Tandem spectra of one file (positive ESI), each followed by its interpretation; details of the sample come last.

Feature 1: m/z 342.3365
57.0707[27] C4H9+
69.0706[125] C5H9+
71.0862[26] C5H11+
86.0970[154] C5H12N+
95.0860[22] C7H11+
104.1074[1000] C5H14NO+
342.3366[176] C21H44NO2+ (precursor)
ID: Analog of Palmitoylethanolamide (CCCCCCCCCCCCCCCC(=O)NCCO); mass difference +42.0470, +C3H6. That gives C21H43NO2 ([M+H]+). Likely change: C3H6 more (longer chain). Treat the relationship as a lead only. tR 391 s.

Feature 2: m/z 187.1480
57.0707[42] C4H9+
67.0549[24] C5H7+
69.0705[10]
79.0547[17]
81.0704[34] C6H9+
91.0548[64] C7H7+ (loss of C7H12)
93.0705[38] C7H9+ (loss of C7H10)
95.0858[23] C7H11+ (loss of C7H8)
105.0702[77] C8H9+ (loss of C6H10)
107.0858[29] C8H11+ (loss of C6H8)
109.1017[10]
117.0701[59] C9H9+ (loss of C5H10)
119.0859[69] C9H11+ (loss of C5H8)
119.9753[9]
121.1013[19] C9H13+ (loss of C5H6)
122.9644[14]
131.0003[10]
131.0856[369] C10H11+ (loss of C4H8)
133.1006[14]
145.1013[415] C11H13+ (loss of C3H6)
159.1169[64] C12H15+ (loss of C2H4)
187.1482[1000] C14H19+ (precursor)
ID: Ion formula C14H19+; adduct and structure open. (p = 0.99). tR 392 s.

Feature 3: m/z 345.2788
57.0707[74] C4H9+
67.0549[84] C5H7+
69.0706[72] C5H9+
71.0862[38]
79.0547[42] C6H7+
81.0705[65] C6H9+
83.0863[45] C6H11+
91.0549[89] C7H7+
93.0703[53] C7H9+
95.0862[70] C7H11+
104.1077[80]
105.0703[126] C8H9+
105.1107[54]
107.0864[49] C8H11+
109.1016[60] C8H13+
117.0703[132] C9H9+
119.0857[109] C9H11+
121.1016[97] C9H13+
131.0857[346] C10H11+
133.1014[120] C10H13+
135.1173[40] C10H15+
145.1013[521] C11H13+
147.1168[67] C11H15+
159.1169[368] C12H15+
173.1327[271] C13H17+
175.1473[35]
187.1477[124] C14H19+
189.1629[52]
201.1641[38]
229.1945[32]
257.2256[46]
285.2255[54]
285.2577[1000] C21H33+ (loss of C2H4O2)
303.2676[51] C21H35O+ (loss of C2H2O)
304.2736[39]
345.2788[69] C23H37O2+ (precursor)
ID: Ion formula C23H37O2+; adduct and structure open. (p = 0.99). tR 393 s.

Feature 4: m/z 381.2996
55.0551[278] C4H7+
57.0708[223] C4H9+
67.0550[629] C5H7+
69.0707[562] C5H9+
79.0550[308] C6H7+
81.0343[681] C5H5O+
81.0706[1000] C6H9+
83.0861[484] C6H11+
87.0448[183] C4H7O2+
91.0550[286] C7H7+
93.0704[430] C7H9+
95.0498[323] C6H7O+
95.0861[920] C7H11+
97.1018[362] C7H13+
105.0708[235] C8H9+
107.0862[375] C8H11+
109.1015[741] C8H13+
111.1176[194] C8H15+
113.0604[163] C6H9O2+
119.0858[484] C9H11+
121.0654[171] C8H9O+
121.1014[847] C9H13+
123.1178[214] C9H15+
131.0859[335] C10H11+
133.1015[380] C10H13+
135.1168[488] C10H15+
145.1018[216] C11H13+
147.1171[227] C11H15+
159.1179[246] C12H15+
173.1337[242] C13H17+
247.2433[198] C18H31+
285.2579[393] C21H33+ (loss of C2H8O4)
303.2682[611] C21H35O+ (loss of C2H6O3)
321.2792[240] C21H37O2+ (loss of C2H4O2)
339.2887[154] C21H39O3+ (loss of C2H2O)
381.2951[245]
ID: Ion formula C23H41O4+; adduct and structure open. (p = 0.99). tR 393 s.

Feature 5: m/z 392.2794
57.0707[92] C4H9+
67.0550[20]
69.0706[30] C5H9+
71.0862[87] C5H11+
81.0705[47] C6H9+
83.0862[51] C6H11+
85.1018[53] C6H13+
95.0860[68] C7H11+
97.1017[36] C7H13+
108.0448[72] C6H6NO+
109.1015[37] C8H13+
110.0605[47] C6H8NO+
123.1172[19]
136.0394[709] C7H6NO2+
138.0550[34] C7H8NO2+
154.0499[97] C7H8NO3+
239.2377[16]
348.2893[19]
374.2692[122] C23H36NO3+ (loss of H2O)
392.2795[1000] C23H38NO4+ (precursor)
ID: Ion formula C23H38NO4+; adduct and structure open. Likely class: Benzene and substituted derivatives. (p = 1.00). tR 396 s.

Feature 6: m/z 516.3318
132.0445[70] C8H6NO+
134.0602[736] C8H8NO+
144.0558[29]
160.0394[501] C9H6NO2+
178.0500[1000] C9H8NO3+
196.0606[76] C9H10NO4+
238.0710[979] C11H12NO5+
ID: Level 4: C30H46NO6+. tR 398 s.

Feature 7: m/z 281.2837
55.0550[176] C4H7+
57.0707[480] C4H9+
67.0550[485] C5H7+
69.0706[443] C5H9+
71.0498[177] C4H7O+
71.0862[514] C5H11+
79.0548[106] C6H7+
81.0705[878] C6H9+
83.0861[567] C6H11+
85.0655[126] C5H9O+
85.1018[119] C6H13+
91.0548[44]
93.0704[89] C7H9+
95.0860[1000] C7H11+
97.1016[419] C7H13+
99.0807[76] C6H11O+
105.0705[56]
107.0860[155] C8H11+
109.1016[444] C8H13+
111.0806[45] C7H11O+
111.1172[177] C8H15+
119.0857[77]
121.1010[39]
123.1172[332] C9H15+
125.1328[52] C9H17+
133.1013[106]
137.1327[102] C10H17+
141.1271[179] C9H17O+
147.1176[59]
150.1178[32]
151.1479[37]
161.1328[60]
235.8810[46]
245.2274[48]
281.2839[237] C19H37O+ (precursor)
ID: Ion formula C19H37O+; adduct and structure open. (p = 1.00). tR 398 s.

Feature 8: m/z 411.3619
67.0549[123] C5H7+
69.0705[143] C5H9+
81.0705[478] C6H9+
93.0705[145] C7H9+
95.0861[1000] C7H11+
97.1015[137] C7H13+
105.0704[140] C8H9+
107.0859[469] C8H11+
109.1015[949] C8H13+
119.0859[317] C9H11+
121.1015[499] C9H13+
123.1169[315] C9H15+
133.1015[320] C10H13+
135.1168[380] C10H15+
137.1328[127] C10H17+
145.1013[120] C11H13+
147.1167[312] C11H15+
149.1326[377] C11H17+
159.1167[153] C12H15+
161.1326[327] C12H17+
163.1482[344] C12H19+
173.1325[132] C13H17+
175.1484[352] C13H19+
177.1641[459] C13H21+
187.1485[196] C14H19+
189.1641[269] C14H21+
191.1794[229] C14H23+
201.1642[232] C15H21+
203.1795[595] C15H23+
205.1953[133]
215.1797[206] C16H23+
217.1955[228] C16H25+
229.1951[261] C17H25+
257.2258[137] C19H29+
393.3501[350]
411.3622[872] C29H47O+ (precursor)
ID: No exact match. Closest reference: 24(S)-hydroxycholesterol, CC(C)C(O)CCC(C)C1CCC2C3CC=C4CC(O)CCC4(C)C3CCC12C ([M+H-H2O]+ 385.3465), shifted by +26.0157 (+C2H2). Ion formula C29H47O+. Most simply C2H2 more (two carbons and a double bond), position undetermined. tR 399 s.

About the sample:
Sample origin: Homo sapiens
Acquired on: Q Exactive
Sample: time: visit T3; method: C18 reverse phase, ESI positive, Q Exactive; extract: methanol-water (1:1); clinical group: rheumatoid arthritis; treatment: anti-inflammatory diet; material: feces
Project: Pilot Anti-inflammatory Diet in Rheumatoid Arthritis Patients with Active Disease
